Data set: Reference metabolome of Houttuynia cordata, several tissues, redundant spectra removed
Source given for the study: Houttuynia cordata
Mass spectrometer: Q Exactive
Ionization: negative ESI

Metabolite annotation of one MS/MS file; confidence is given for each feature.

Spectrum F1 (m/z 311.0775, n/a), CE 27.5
m/z 59.014; 98 C2H3O2- / 71.014; 33 / 75.009; 26 / 87.009; 160 C3H3O3- / 89.025; 64 C3H5O3- / 99.009; 25 / 101.025; 25 / 105.020; 185 C3H5O4- / 119.050; 595 C8H7O- (loss of C6H8O7) / 120.054; 25 / 135.045; 56 C8H7O2- (loss of C6H8O6) / 147.030; 59 C5H7O5- (loss of C9H8O3) / 149.046; 208 C5H9O5- (loss of C9H6O3) / 163.040; 515 C9H7O3- (loss of C5H8O5) / 164.044; 24 / 165.041; 999 C5H9O6- (loss of C9H6O2) / 166.044; 29 / 179.035; 39 / 297.101; 26.
Call: Ion C14H15O8-, likely [M-H]- of C14H16O8; structure open. Class: Cinnamic acids and derivatives.

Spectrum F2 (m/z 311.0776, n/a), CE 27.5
m/z 59.014; 57 C2H3O2- / 71.014; 31 / 99.009; 33 / 109.030; 41 C6H5O2- / 111.009; 26 / 119.050; 661 C8H7O- (loss of C6H8O7) / 120.054; 33 / 135.046; 36 / 147.030; 61 C5H7O5- (loss of C9H8O3) / 163.040; 999 C9H7O3- (loss of C5H8O5) / 164.044; 44 / 165.041; 48 C5H9O6- (loss of C9H6O2) / 177.056; 57 C10H9O3- (loss of C4H6O5) / 221.046; 136 C11H9O5- (loss of C3H6O3) / 282.077; 63 / 297.101; 177 / 311.080; 67 C14H15O8- precursor.
Call: Ion C14H15O8-, likely [M-H]- of C14H16O8; structure open. Class: Cinnamic acids and derivatives.

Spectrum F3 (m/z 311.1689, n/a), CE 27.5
m/z 79.957; 16 / 119.050; 12 / 170.005; 12 / 183.012; 460 C8H7O3S- (loss of C9H20) / 184.020; 37 / 197.028; 25 C9H9O3S- (loss of C8H18) / 216.010; 20 / 311.169; 999 C17H27O3S- precursor.
Call: Ion C17H27O3S-, likely [M-H]- of C17H28O3S; structure open. Class: Benzene and substituted derivatives.
Candidates for C17H28O3S [M-H]-, with the chance of each: 13% 4-undecan-3-ylbenzenesulfonic acid, CCCCCCCCC(CC)c1ccc(S(=O)(=O)O)cc1 | 11% 4-undecan-6-ylbenzenesulfonic acid, CCCCCC(CCCCC)c1ccc(S(=O)(=O)O)cc1 | 7% C11-LAS, CCCCCCC(CCCC)c1ccc(S(=O)(=O)O)cc1 | 7% 4-undecan-2-ylbenzenesulfonic acid, CCCCCCCCCC(C)c1ccc(S(=O)(=O)O)cc1 | 62% something else

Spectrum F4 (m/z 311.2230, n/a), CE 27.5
m/z 59.014; 455 C2H3O2- / 61.988; 29 / 71.014; 30 C3H3O2- / 72.993; 26 C2HO3- / 73.029; 21 C3H5O2- / 85.030; 23 C4H5O2- / 87.045; 45 C4H7O2- / 99.082; 31 C6H11O- / 101.025; 21 C4H5O3- / 113.097; 32 C7H13O- (loss of C11H18O3) / 129.093; 33 C7H13O2- (loss of C11H18O2) / 139.113; 62 C9H15O- (loss of C9H16O3) / 161.046; 31 / 171.103; 231 C9H15O3- (loss of C9H16O) / 181.123; 32 C11H17O2- (loss of C7H14O2) / 183.012; 43 / 183.140; 26 C11H19O2- (loss of C7H12O2) / 185.118; 51 C10H17O3- (loss of C8H14O) / 197.119; 71 C11H17O3- (loss of C7H14O) / 199.134; 36 C11H19O3- (loss of C7H12O) / 201.113; 48 C10H17O4- (loss of C8H14) / 211.134; 151 C12H19O3- (loss of C6H12O) / 223.207; 90 C15H27O- (loss of C3H4O3) / 251.114; 83 / 275.203; 28 C18H27O2- (loss of 2 H2O) / 275.237; 20 / 293.212; 149 C18H29O3- (loss of H2O) / 311.223; 999 C18H31O4- precursor.
Call: Composition C18H31O4-; not identified further.

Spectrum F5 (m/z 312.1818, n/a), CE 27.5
m/z 59.014; 32 / 68.014; 20 / 69.035; 69 C4H5O- / 70.030; 34 / 94.030; 39 / 96.046; 84 C5H6NO- / 122.025; 87 C6H4NO2- (loss of C10H22O3) / 155.145; 20 / 179.144; 109 C12H19O- (loss of C4H7NO4) / 223.171; 103 C14H23O2- (loss of C2H3NO3) / 224.165; 220 C13H22NO2- (loss of C3H4O3) / 250.181; 999 C15H24NO2- (loss of CH2O3) / 251.185; 106 / 255.029; 35 / 268.192; 42 C15H26NO3- (loss of CO2) / 294.171; 36 / 298.049; 42.
Call: Ion C16H26NO5-, likely [M-H]- of C16H27NO5; structure open.

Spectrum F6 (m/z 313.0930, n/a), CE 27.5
m/z 59.014; 78 C2H3O2- / 71.014; 132 C3H3O2- / 72.993; 12 / 73.029; 31 C3H5O2- / 75.009; 37 C2H3O3- / 83.014; 19 / 85.030; 47 C4H5O2- / 87.009; 23 / 89.025; 24 C3H5O3- / 93.035; 347 C6H5O- / 94.038; 15 / 101.025; 70 C4H5O3- / 107.050; 104 C7H7O- / 108.021; 12 / 113.025; 41 C5H5O3- / 119.051; 13 / 121.030; 35 C7H5O2- (loss of C7H12O6) / 123.045; 111 C7H7O2- (loss of C7H10O6) / 129.020; 14 / 133.030; 18 / 135.046; 60 C8H7O2- (loss of C6H10O6) / 137.025; 12 / 149.025; 129 C8H5O3- (loss of C6H12O5) / 150.033; 60 C8H6O3-• / 151.040; 597 C8H7O3- (loss of C6H10O5) / 152.044; 27 / 161.046; 30 C6H9O5- (loss of C8H8O3) / 313.093; 999 C14H17O8- precursor.
Call: Ion C14H17O8-, likely [M-H]- of C14H18O8; structure open. Class: Organooxygen compounds.

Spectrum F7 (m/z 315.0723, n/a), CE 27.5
m/z 71.014; 26 / 85.030; 21 / 108.022; 999 C6H4O2-• / 109.030; 388 C6H5O2- / 152.012; 648 C7H4O4-• / 153.020; 380 C7H5O4- (loss of C6H10O5) / 315.072; 868 C13H15O9- precursor.
Call: Ion C13H15O9-, likely [M-H]- of C13H16O9; structure open. Class: Organooxygen compounds.
Candidates for C13H16O9 [M-H]-, with the chance of each: 15% gentisic acid 5-O-beta-glucoside, O=C(O)c1cc(OC2OC(CO)C(O)C(O)C2O)ccc1O | 4% Protocatechuic acid 4-O-beta-glucoside, O=C(O)c1ccc(OC2OC(CO)C(O)C(O)C2O)c(O)c1 | 3% 2,3-dihydroxybenzoic acid 3-O-glucoside, O=C(O)c1cccc(OC2OC(CO)C(O)C(O)C2O)c1O | 3% 2,5-dihydroxybenzoic acid 2-O-glucoside, O=C(O)c1cc(O)ccc1OC1OC(CO)C(O)C(O)C1O | 75% something else

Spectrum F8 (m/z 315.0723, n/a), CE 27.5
m/z 71.014; 33 / 85.030; 22 / 108.022; 999 C6H4O2-• / 109.030; 306 C6H5O2- / 152.012; 670 C7H4O4-• / 153.020; 256 C7H5O4- (loss of C6H10O5) / 165.019; 20 / 315.072; 863 C13H15O9- precursor.
Call: Ion C13H15O9-, likely [M-H]- of C13H16O9; structure open.
Candidates for C13H16O9 [M-H]-, with the chance of each: 15% gentisic acid 5-O-beta-glucoside, O=C(O)c1cc(OC2OC(CO)C(O)C(O)C2O)ccc1O | 4% Protocatechuic acid 4-O-beta-glucoside, O=C(O)c1ccc(OC2OC(CO)C(O)C(O)C2O)c(O)c1 | 3% 2,3-dihydroxybenzoic acid 3-O-glucoside, O=C(O)c1cccc(OC2OC(CO)C(O)C(O)C2O)c1O | 3% 2,5-dihydroxybenzoic acid 2-O-glucoside, O=C(O)c1cc(O)ccc1OC1OC(CO)C(O)C(O)C1O | 75% something else

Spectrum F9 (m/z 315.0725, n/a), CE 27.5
m/z 83.014; 81 C4H3O2- / 109.030; 38 C6H5O2- / 125.025; 56 C6H5O3- (loss of C7H10O6) / 151.004; 129 / 153.020; 999 C7H5O4- (loss of C6H10O5) / 154.023; 36 / 195.030; 31 C9H7O5- (loss of C4H8O4) / 315.072; 67 C13H15O9- precursor.
Call: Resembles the [M-H]- spectrum of garcimangosone D (O=C(c1ccccc1)c1c(O)cc(O)cc1OC1OC(CO)C(O)C(O)C1O, m/z 391.1035); the precursor differs by -C6H4. Ion C13H15O9-, neutral C13H16O9. The formula is firmer than the structure.

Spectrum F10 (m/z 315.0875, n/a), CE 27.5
m/z 59.014; 24 / 65.003; 183 C4HO- / 72.993; 74 / 89.003; 50 / 91.019; 35 / 97.030; 137 C5H5O2- / 108.022; 110 C6H4O2-• / 121.030; 91 C7H5O2- (loss of C10H10O4) / 123.045; 100 C7H7O2- (loss of C10H8O4) / 134.038; 963 C8H6O2-• / 135.046; 75 C8H7O2- (loss of C9H8O4) / 149.061; 452 C9H9O2- (loss of C8H6O4) / 149.996; 60 / 150.064; 27 / 165.020; 943 C8H5O4- (loss of C9H10O2) / 166.022; 42 / 169.160; 23 / 179.035; 49 C9H7O4- (loss of C8H8O2) / 183.030; 24 C8H7O5- (loss of C9H8O) / 191.035; 25 C10H7O4- (loss of C7H8O2) / 195.139; 107 / 210.017; 43 / 255.160; 40 / 284.033; 24 / 285.040; 54 C15H9O6- (loss of C2H6) / 299.056; 61 C16H11O6- (loss of CH4) / 300.063; 90 / 315.087; 999 C17H15O6- precursor.
Call: Level 3: related to the [M-H]- ion of 5,7-dihydroxy-2-(4-hydroxy-3-methoxyphenyl)-2,3-dihydrochromen-4-one, COc1cc(C2CC(=O)c3c(O)cc(O)cc3O2)ccc1O, with +CH2 (+14.0157 Da). That gives C17H16O6 ([M-H]-). The scaffold is a hypothesis.

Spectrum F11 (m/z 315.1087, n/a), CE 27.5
m/z 58.006; 27 / 59.014; 773 C2H3O2- / 71.014; 418 C3H3O2- / 72.993; 27 C2HO3- / 83.014; 30 C4H3O2- / 85.030; 82 C4H5O2- / 87.009; 16 C3H3O3- / 89.025; 433 C3H5O3- / 95.014; 44 C5H3O2- / 101.025; 288 C4H5O3- / 109.030; 109 / 113.025; 174 C5H5O3- / 119.035; 189 C4H7O4- (loss of C10H12O4) / 123.046; 220 C7H7O2- (loss of C7H12O6) / 131.036; 16 C5H7O4- (loss of C9H12O4) / 135.046; 772 C8H7O2- (loss of C6H12O6) / 136.049; 35 / 143.035; 20 C6H7O4- (loss of C8H12O4) / 149.046; 18 / 153.020; 68 / 153.056; 315 C8H9O3- (loss of C6H10O5) / 179.056; 21 C6H11O6- (loss of C8H8O2) / 315.108; 999 C14H19O8- precursor.
Call: [M-H]-, C14H20O8, Oc1ccc(CCOC2OC(CO)C(O)C(O)C2O)cc1O, Hydroxytyrosol 1-O-glucoside [level 2] Stereochemistry is not determined.

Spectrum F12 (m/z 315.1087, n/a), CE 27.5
m/z 59.014; 276 C2H3O2- / 71.014; 155 C3H3O2- / 85.030; 30 / 89.025; 154 C3H5O3- / 101.025; 106 C4H5O3- / 109.030; 69 C6H5O2- / 113.025; 58 C5H5O3- / 119.035; 72 C4H7O4- (loss of C10H12O4) / 123.045; 683 C7H7O2- (loss of C7H12O6) / 124.049; 29 / 135.045; 273 C8H7O2- (loss of C6H12O6) / 153.020; 65 C7H5O4- (loss of C7H14O4) / 153.056; 999 C8H9O3- (loss of C6H10O5) / 154.059; 50 / 315.108; 371 C14H19O8- precursor.
Call: Ion C14H19O8-, likely [M-H]- of C14H20O8; structure open. Class: Organooxygen compounds.
Candidates for C14H20O8 [M-H]-, with the chance of each: 10% 2-Hydroxy-4-(2-hydroxyethyl)phenyl-beta-D-glucopyranoside, OCCc1ccc(OC2OC(CO)C(O)C(O)C2O)c(O)c1 | 5% Cimidahurinine, OCCc1ccc(O)c(OC2OC(CO)C(O)C(O)C2O)c1 | 85% something else
